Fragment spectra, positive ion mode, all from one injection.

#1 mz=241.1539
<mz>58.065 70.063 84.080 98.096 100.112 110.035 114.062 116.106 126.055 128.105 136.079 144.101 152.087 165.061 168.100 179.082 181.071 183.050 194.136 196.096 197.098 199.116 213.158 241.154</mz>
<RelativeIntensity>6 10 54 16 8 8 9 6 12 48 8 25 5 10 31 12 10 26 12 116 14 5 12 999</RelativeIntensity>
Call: The ion is C12H21N2O3+. RT = 21 s.
Peak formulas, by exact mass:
  241.154 C12H21N2O3+ precursor
  213.158 C11H21N2O2+ loss of CO
  196.096 C10H14NO3+ loss of C2H7N
  168.100 C9H14NO2+ loss of C3H7NO
  144.101 C7H14NO2+ loss of C5H7NO
  128.105 C7H14NO+
  126.055 C6H8NO2+
  116.106 C6H14NO+
  98.096 C6H12N+
  84.080 C5H10N+
  58.065 C3H8N+

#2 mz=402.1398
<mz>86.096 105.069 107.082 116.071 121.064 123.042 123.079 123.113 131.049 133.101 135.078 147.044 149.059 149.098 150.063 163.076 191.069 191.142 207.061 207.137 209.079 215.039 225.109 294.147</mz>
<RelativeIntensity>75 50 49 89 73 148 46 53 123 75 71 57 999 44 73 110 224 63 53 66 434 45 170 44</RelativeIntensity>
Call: Likely formula C17H20O10 ([M+NH4]+, ion C17H24NO10+). RT = 142 s.
Structure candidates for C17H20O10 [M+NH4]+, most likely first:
  O=C1CCC(Cc2ccc(O)c(OC3OC(C(=O)O)C(O)C(O)C3O)c2)O1, p=0.18
  O=C1CCC(Cc2ccc(OC3OC(C(=O)O)C(O)C(O)C3O)c(O)c2)O1, p=0.10
  not listed, p=0.72
Peak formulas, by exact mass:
  225.109 C12H17O4+
  215.039 C5H11O9+
  209.079 C11H13O4+
  207.137 C13H19O2+
  191.142 C13H19O+
  191.069 C11H11O3+
  149.059 C9H9O2+
  133.101 C10H13+
  123.079 C8H11O+
  123.042 C7H7O2+
  121.064 C8H9O+
  105.069 C8H9+

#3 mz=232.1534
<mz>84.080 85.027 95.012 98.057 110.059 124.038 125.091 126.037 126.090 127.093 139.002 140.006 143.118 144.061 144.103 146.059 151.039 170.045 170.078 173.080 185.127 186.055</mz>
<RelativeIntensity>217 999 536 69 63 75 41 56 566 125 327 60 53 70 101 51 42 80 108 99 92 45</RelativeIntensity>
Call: The ion is C11H22NO4+. Class: Fatty Acyls. RT = 33 s.
Peak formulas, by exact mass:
  173.080 C8H13O4+ loss of C3H9N
  126.090 C7H12NO+
  124.038 C6H6NO2+
  110.059 C6H8NO+
  95.012 C5H3O2+
  85.027 C4H5O2+
  84.080 C5H10N+

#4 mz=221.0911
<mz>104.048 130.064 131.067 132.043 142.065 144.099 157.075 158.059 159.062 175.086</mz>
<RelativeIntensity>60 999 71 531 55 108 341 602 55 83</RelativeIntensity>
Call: Likely formula C11H12N2O3 ([M+H]+, ion C11H13N2O3+). Class: Indoles and derivatives. RT = 25 s.
Structure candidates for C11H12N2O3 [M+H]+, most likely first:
  Oxindolylalanine, NC(CC1C(=O)Nc2ccccc21)C(=O)O, p=0.39
  2-amino-3-(3-hydroxyindol-3-yl)propanoic acid, NC(CC1(O)C=Nc2ccccc21)C(=O)O, p=0.05
  2-(3-amino-2-oxo-3,4-dihydro-1H-quinolin-4-yl)acetic acid, NC1C(=O)Nc2ccccc2C1CC(=O)O, p=0.04
  NC1CC2(O)C(O)c3ccccc3N2C1=O (in silico), p=0.03
  not listed, p=0.49
Peak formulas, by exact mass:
  158.059 C10H8NO+ loss of CH5NO2
  157.075 C10H9N2+ loss of CH2O2 + H2O
  132.043 C8H6NO+ loss of C3H7NO2
  130.064 C9H8N+ loss of C2H5NO3
  104.048 C7H6N+

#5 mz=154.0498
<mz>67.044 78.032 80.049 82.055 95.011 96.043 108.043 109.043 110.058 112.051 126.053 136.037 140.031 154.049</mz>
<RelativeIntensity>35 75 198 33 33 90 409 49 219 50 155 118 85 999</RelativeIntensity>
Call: Likely formula C7H7NO3 ([M+H]+, ion C7H8NO3+). Class: Pyridines and derivatives. RT = 34 s.
Structure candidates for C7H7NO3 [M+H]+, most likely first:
  1-Methyl-6-oxo-1,6-dihydropyridine-3-carboxylic acid, Cn1cc(C(=O)O)ccc1=O, p=0.18
  not listed, p=0.82
Peak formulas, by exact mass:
  154.049 C7H8NO3+ precursor
  136.037 C7H6NO2+ loss of H2O
  126.053 C6H8NO2+ loss of CO
  108.043 C6H6NO+ loss of CH2O2
  96.043 C5H6NO+ loss of C2H2O2
  80.049 C5H6N+ loss of C2H2O3
  78.032 C5H4N+ loss of C2H4O3

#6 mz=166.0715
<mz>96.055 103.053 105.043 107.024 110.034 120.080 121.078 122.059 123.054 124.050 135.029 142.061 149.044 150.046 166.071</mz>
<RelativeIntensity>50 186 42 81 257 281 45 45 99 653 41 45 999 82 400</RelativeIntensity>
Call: Likely formula C6H7N5O ([M+H]+, ion C6H8N5O+). RT = 21 s.
Structure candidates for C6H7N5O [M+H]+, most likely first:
  1-Methylguanine, Cn1c(N)nc2nc[nH]c2c1=O, p=0.11
  7-MeG, Cn1cnc2nc(N)nc(O)c21, p=0.08
  2-amino-9-methanidyl-1,9-dihydropurin-9-ium-6-one, [CH2-][NH+]1C=Nc2c1nc(N)[nH]c2=O, p=0.07
  Cn1c(=O)[nH]c2[nH]cnc2c1=N, p=0.04
  3-Methyl-guanine, Cn1c(N)nc(=O)c2[nH]cnc21, p=0.03
  not listed, p=0.67
Peak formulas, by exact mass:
  166.071 C6H8N5O+ precursor
  149.044 C6H5N4O+ loss of NH3
  135.029 C5H3N4O+ loss of CH5N
  124.050 C5H6N3O+ loss of CH2N2
  110.034 C4H4N3O+ loss of C2H4N2
  107.024 C5H3N2O+ loss of CH5N3
  96.055 C4H6N3+ loss of C2H2N2O

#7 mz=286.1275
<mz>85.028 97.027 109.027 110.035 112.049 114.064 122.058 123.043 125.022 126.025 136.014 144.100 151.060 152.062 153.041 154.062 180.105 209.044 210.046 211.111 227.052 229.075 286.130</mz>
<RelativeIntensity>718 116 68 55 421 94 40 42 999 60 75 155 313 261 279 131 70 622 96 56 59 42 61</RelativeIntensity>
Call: Likely formula C13H19NO6 ([M+H]+, ion C13H20NO6+). RT = 25 s.
Structure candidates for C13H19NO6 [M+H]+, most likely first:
  5-hydroxymethyl-2-furoylcarnitine, C[N+](C)(C)CC(CC(=O)[O-])OC(=O)c1ccc(CO)o1, p=0.49
  C=C(C(=C)C(=O)OC(CC(=O)[O-])C[N+](C)(C)C)C(=O)O, p=0.07
  C[N+](C)(C)CC(O)(CC(=O)[O-])C(=O)c1ccc(CO)o1, p=0.04
  not listed, p=0.40
Peak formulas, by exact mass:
  227.052 C10H11O6+ loss of C3H9N
  154.062 C8H10O3+•
  153.041 C7H7NO3+•
  152.062 C12H8+•
  144.100 C7H14NO2+
  125.022 C6H5O3+
  123.043 C7H7O2+
  122.058 C7H8NO+
  109.027 C6H5O2+
  97.027 C5H5O2+
  85.028 C4H5O2+

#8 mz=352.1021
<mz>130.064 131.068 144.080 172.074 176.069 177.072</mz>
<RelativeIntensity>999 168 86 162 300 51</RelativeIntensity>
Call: Likely formula C16H17NO8 ([M+H]+, ion C16H18NO8+). RT = 165 s.
Structure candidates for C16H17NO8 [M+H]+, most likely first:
  O=C(O)Cc1cn(C2OC(C(=O)O)C(O)C(O)C2O)c2ccccc12 (in silico), p=0.19
  Indolylacetylglucuronide, O=C(Cc1c[nH]c2ccccc12)OC1OC(C(=O)O)C(O)C(O)C1O, p=0.04
  not listed, p=0.77
Peak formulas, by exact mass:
  176.069 C10H10NO2+
  172.074 C11H10NO+
  144.080 C10H10N+
  130.064 C9H8N+

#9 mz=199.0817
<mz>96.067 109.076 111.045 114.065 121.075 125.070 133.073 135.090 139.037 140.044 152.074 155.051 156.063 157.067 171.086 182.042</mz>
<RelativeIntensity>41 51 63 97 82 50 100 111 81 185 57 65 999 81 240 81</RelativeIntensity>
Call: Likely formula C7H10N4O3 ([M+H]+, ion C7H11N4O3+). RT = 23 s.
Structure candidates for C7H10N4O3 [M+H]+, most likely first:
  CN(C=O)c1c(N)[nH]c(=O)n(C)c1=O, p=0.06
  CNc1[nH]c(=O)[nH]c(=O)c1N(C)C=O, p=0.04
  6-Amino-5-(N-methylformylamino)-1-methyluracil, CN(C=O)c1c(N)n(C)c(=O)[nH]c1=O, p=0.04
  not listed, p=0.86
Peak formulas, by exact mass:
  171.086 C6H11N4O2+ loss of CO
  156.063 C5H8N4O2+•
  140.044 C5H6N3O2+ loss of C2H5NO
  125.070 C6H9N2O+ loss of CH2N2O2
  114.065 C4H8N3O+ loss of C3H3NO2
  109.076 C6H9N2+ loss of CH2N2O3

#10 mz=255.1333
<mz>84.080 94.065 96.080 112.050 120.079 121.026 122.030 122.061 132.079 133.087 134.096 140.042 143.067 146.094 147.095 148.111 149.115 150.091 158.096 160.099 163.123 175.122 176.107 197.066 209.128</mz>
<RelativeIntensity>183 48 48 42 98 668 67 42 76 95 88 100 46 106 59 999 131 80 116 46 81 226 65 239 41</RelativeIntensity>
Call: Likely formula C12H18N2O4 ([M+H]+, ion C12H19N2O4+). RT = 44 s.
Structure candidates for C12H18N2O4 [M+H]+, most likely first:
  pyrraline, NC(CCCCn1c(C=O)ccc1CO)C(=O)O, p=0.30
  not listed, p=0.70
Peak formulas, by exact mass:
  209.128 C11H17N2O2+ loss of CH2O2
  197.066 C9H11NO4+•
  175.122 C11H15N2+ loss of CH4O4
  158.096 C11H12N+ loss of CH7NO4
  150.091 C9H12NO+
  148.111 C10H14N+
  134.096 C9H12N+
  132.079 C9H10N+
  121.026 C7H5O2+
  120.079 C8H10N+
  96.080 C6H10N+
  84.080 C5H10N+

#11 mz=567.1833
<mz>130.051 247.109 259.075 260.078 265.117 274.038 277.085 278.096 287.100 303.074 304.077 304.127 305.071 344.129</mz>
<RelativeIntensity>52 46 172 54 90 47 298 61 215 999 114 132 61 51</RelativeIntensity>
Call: The ion is C26H32KN4O8+. This ion alone may not settle the call. RT = 105 s.
Peak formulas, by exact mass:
  287.100 C15H15N2O4+
  277.085 C18H13O3+
  259.075 C18H11O2+
  247.109 C18H15O+

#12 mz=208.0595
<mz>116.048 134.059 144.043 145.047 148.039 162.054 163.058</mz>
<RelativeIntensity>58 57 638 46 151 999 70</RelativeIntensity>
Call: Likely formula C10H9NO4 ([M+H]+, ion C10H10NO4+). Class: Indoles and derivatives. RT = 44 s.
Structure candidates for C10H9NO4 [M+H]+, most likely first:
  2-(7-hydroxy-2-oxo-1,3-dihydroindol-3-yl)acetic acid, O=C(O)CC1C(=O)Nc2c(O)cccc21, p=0.14
  2-(6-hydroxy-2-oxo-1,3-dihydroindol-3-yl)acetic acid, O=C(O)CC1C(=O)Nc2cc(O)ccc21, p=0.05
  2-(5-hydroxy-2-oxo-1,3-dihydroindol-3-yl)acetic acid, O=C(O)CC1C(=O)Nc2ccc(O)cc21 (in silico), p=0.03
  not listed, p=0.78
Peak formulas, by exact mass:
  162.054 C9H8NO2+ loss of CH2O2
  148.039 C8H6NO2+ loss of C2H4O2
  144.043 C9H6NO+ loss of CH2O2 + H2O
  134.059 C8H8NO+ loss of C2H2O3
  116.048 C8H6N+ loss of C2H4O4

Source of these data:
Organism or sample type: Homo sapiens
MS platform: maXis
Study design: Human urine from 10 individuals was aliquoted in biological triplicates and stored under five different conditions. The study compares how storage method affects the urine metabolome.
Material: urine
Treatment: flash freeze
Title: Urine Storage Study 5.16.22
MassIVE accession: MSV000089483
